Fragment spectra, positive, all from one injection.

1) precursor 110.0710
110.0710 (999) = C5H8N3+ (precursor), 69.0447 (154) = C3H5N2+ (loss of C2H3N), 68.0494 (96) = C4H6N+ (loss of CH2N2), 87.0038 (88), 83.0601 (42) = C4H7N2+ (loss of HCN), 77.9986 (41), 93.0446 (34) = C5H5N2+ (loss of NH3), 67.0291 (9) = C3H3N2+ (loss of C2H5N), 82.0649 (8)
What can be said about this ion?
Composition C5H8N3+; not identified further. (p = 1.00). RT = 4.3 min

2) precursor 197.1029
113.0819 (999) = C4H9N4+ (loss of C4H4O2), 70.0651 (791) = C4H8N+, 137.0817 (750) = C6H9N4+ (loss of C2H4O2), 179.0929 (645) = C8H11N4O+ (loss of H2O), 110.0709 (572) = C5H8N3+ (loss of C3H5NO2), 155.0923 (542) = C6H11N4O+ (loss of C2H2O), 84.0443 (496) = C4H6NO+, 72.0806 (483) = C4H10N+, 86.0962 (476) = C5H12N+, 151.0974 (443) = C7H11N4+ (loss of CH2O2), 86.0600 (389) = C4H8NO+, 56.0496 (375) = C3H6N+, 84.0807 (367) = C5H10N+, 98.0599 (364) = C5H8NO+ (loss of C3H5N3O), 95.0601 (248) = C5H7N2+, 169.1333 (230), 67.0543 (228) = C5H7+, 81.0697 (218) = C6H9+
Which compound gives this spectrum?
Ion formula probably C8H13N4O2+. (p = 0.69). RT = 4.3 min

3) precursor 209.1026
163.0972 (999) = C8H11N4+ (loss of CH2O2), 70.0650 (897) = C4H8N+, 117.9592 (828), 209.1033 (625) = C9H13N4O2+ (precursor), 164.0158 (549), 181.0950 (485), 164.0819 (413) = C8H10N3O+ (loss of CH3NO), 110.0709 (384) = C5H8N3+ (loss of C4H5NO2), 122.0710 (372) = C6H8N3+ (loss of C3H5NO2), 138.1021 (331) = C7H12N3+ (loss of C2HNO2), 84.0440 (315) = C4H6NO+, 163.0581 (272), 97.0758 (267) = C5H9N2+, 111.0549 (261) = C5H7N2O+ (loss of C4H6N2O), 123.0790 (260) = C6H9N3+•, 136.0866 (234) = C7H10N3+ (loss of C2H3NO2), 95.0603 (231) = C5H7N2+, 84.0805 (216) = C5H10N+
What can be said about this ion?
Composition C9H13N4O2+; not identified further. (p = 0.99). RT = 4.4 min.
Structure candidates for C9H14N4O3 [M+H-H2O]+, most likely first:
- Carnosine, NCCC(=O)NC(Cc1cnc[nH]1)C(=O)O, p=22%
- something else, p=78%

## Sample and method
Species: Mus musculus
MS platform: Q Exactive
Sample: material: small intestine contents; time: 12 days post infection; method: C8 reverse phase, positive mode, Q Exactive ddMS2; treatment: Trypanosoma cruzi infection
Study: Mice GIMap Small-Intestine Positive
Accession: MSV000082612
